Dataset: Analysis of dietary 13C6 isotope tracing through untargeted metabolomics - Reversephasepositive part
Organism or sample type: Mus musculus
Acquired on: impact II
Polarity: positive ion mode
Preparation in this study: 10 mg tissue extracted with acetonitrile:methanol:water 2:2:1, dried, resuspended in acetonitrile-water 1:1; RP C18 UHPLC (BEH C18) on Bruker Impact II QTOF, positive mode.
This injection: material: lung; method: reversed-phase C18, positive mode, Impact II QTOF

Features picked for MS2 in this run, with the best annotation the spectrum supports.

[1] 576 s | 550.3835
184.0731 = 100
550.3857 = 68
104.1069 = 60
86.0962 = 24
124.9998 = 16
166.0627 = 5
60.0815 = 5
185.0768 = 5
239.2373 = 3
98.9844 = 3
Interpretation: Main product ions: 184.0731 C5H15NO4P+, 104.1069 C5H14NO+. Fragments are those of a lysophosphatidylcholine. Mass fits LPC 20:1, C28H56NO7P, as [M+H]+.

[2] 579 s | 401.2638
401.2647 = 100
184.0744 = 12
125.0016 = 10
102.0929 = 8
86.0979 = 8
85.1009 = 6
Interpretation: Unknown.

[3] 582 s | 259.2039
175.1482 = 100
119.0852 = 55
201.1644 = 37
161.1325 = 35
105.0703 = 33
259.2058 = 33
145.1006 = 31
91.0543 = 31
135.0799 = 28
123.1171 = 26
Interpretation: Peaks explained: 201.1644 C15H21+, 175.1482 C13H19+, 161.1325 C12H17+, 119.0852 C9H11+. Composition C18H27O+; not identified further. Confidence 1.00.

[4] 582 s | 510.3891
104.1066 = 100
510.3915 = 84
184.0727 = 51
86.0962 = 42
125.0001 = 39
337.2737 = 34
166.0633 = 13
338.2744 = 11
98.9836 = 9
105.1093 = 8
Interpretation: Characteristic ions: 184.0727 phosphocholine head group, 104.1066 choline. Level 3: C26H56NO6P | [M+H]+ | LPC O-18:0 or isomer.

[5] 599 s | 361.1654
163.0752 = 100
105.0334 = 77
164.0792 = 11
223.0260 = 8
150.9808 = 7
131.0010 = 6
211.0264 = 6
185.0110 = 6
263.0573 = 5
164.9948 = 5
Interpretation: No confident match or formula.

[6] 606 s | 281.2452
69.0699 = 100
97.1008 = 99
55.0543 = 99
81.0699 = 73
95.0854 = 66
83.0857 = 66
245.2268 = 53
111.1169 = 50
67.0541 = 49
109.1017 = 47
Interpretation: Main product ions: 97.1008 C7H13+, 69.0699 C5H9+, 55.0543 C4H7+. Composition C18H33O2+; not identified further. Class: Fatty Acyls. Confidence 1.00.

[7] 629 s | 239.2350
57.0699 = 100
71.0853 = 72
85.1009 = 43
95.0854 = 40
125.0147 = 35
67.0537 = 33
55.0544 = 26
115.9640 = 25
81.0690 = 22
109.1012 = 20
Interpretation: Composition C16H31O+; not identified further. Confidence 1.00.

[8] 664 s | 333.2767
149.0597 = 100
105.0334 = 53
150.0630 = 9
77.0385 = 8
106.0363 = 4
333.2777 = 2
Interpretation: Fragment formulas: 149.0597 C9H9O2+, 105.0334 C7H5O+, 77.0385 C6H5+. C22H37O2+ fits the precursor and fragments; [M+H]+ of C22H36O2. Structure not assigned.

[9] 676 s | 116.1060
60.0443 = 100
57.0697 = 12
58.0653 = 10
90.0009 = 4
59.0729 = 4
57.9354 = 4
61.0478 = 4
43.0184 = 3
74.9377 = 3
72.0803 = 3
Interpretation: Fragment formulas: 60.0443 C2H6NO+, 58.0653 C3H8N+, 57.0697 C4H9+. Composition C6H14NO+; not identified further. Confidence 1.00.

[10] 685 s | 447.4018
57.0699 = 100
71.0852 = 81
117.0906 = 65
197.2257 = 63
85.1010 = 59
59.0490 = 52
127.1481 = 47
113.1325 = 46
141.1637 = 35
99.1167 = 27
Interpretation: Fragments: 197.2257 C14H29+, 117.0906 C6H13O2+, 71.0852 C5H11+, 57.0699 C4H9+. Ion C26H55O5+, likely [M+H]+ of C26H54O5; structure open. Class: Organooxygen compounds. Confidence 0.91.
Structure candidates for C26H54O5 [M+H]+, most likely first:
  CCCCCCCCCCCCCCOCC(C)OCC(C)OCC(C)OCC(C)O (in silico) (0.16)
  2-[2-[2-(2-octadecoxyethoxy)ethoxy]ethoxy]ethanol, CCCCCCCCCCCCCCCCCCOCCOCCOCCOCCO (0.05)
  not listed (0.79)

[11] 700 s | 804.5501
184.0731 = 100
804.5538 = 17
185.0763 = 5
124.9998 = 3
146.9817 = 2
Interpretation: Lipid PC 38:7 (C46H78NO8P, [M+H]+); chains and positions are not fixed. Confidence 1.00.

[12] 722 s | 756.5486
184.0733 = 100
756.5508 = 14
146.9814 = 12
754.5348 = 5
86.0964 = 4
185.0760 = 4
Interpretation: Assigned ions: 184.0733 C5H15NO4P+, 86.0964 C5H12N+. Ion C42H79NO8P+, likely [M+H]+ of C42H78NO8P; structure open. Confidence 0.97.

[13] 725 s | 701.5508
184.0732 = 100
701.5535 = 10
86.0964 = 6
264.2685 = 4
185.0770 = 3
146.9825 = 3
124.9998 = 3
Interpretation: Fragment formulas: 264.2685 C18H34N+, 184.0732 C5H15NO4P+, 86.0964 C5H12N+. Ion C39H78N2O6P+, likely [M+H]+ of C39H77N2O6P; structure open. Confidence 0.99.

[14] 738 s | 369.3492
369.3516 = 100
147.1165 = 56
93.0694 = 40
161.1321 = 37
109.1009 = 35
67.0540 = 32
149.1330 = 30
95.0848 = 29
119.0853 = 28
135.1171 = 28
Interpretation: Peaks explained: 161.1321 C12H17+, 149.1330 C11H17+, 147.1165 C11H15+, 109.1009 C8H13+, 93.0694 C7H9+, 67.0540 C5H7+. Composition C27H45+; not identified further. Class: Steroids and steroid derivatives. Confidence 1.00.

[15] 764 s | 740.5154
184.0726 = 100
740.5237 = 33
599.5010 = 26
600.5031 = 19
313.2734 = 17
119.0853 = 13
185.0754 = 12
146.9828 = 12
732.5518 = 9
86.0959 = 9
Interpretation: Fragment formulas: 599.5010 C39H67O4+, 313.2734 C19H37O3+, 184.0726 C5H15NO4P+, 119.0853 C9H11+, 86.0959 C5H12N+. Composition C41H75NO8P+; not identified further. Confidence 1.00.

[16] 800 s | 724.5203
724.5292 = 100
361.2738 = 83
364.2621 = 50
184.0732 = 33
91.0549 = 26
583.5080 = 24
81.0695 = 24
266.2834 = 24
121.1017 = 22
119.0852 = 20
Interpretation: Peaks explained: 583.5080 C39H67O3+, 361.2738 C23H37O3+, 184.0732 C5H15NO4P+, 91.0549 C7H7+. Composition C41H75NO7P+; not identified further. Confidence 0.97.

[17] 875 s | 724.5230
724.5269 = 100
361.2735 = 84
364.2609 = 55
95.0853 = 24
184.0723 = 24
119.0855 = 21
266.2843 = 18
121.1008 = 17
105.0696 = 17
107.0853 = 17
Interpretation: Assigned ions: 364.2609 C18H39NO4P+, 361.2735 C23H37O3+, 184.0723 C5H15NO4P+, 95.0853 C7H11+. Composition C41H75NO7P+; not identified further. Class: Glycerophospholipids. Confidence 1.00.
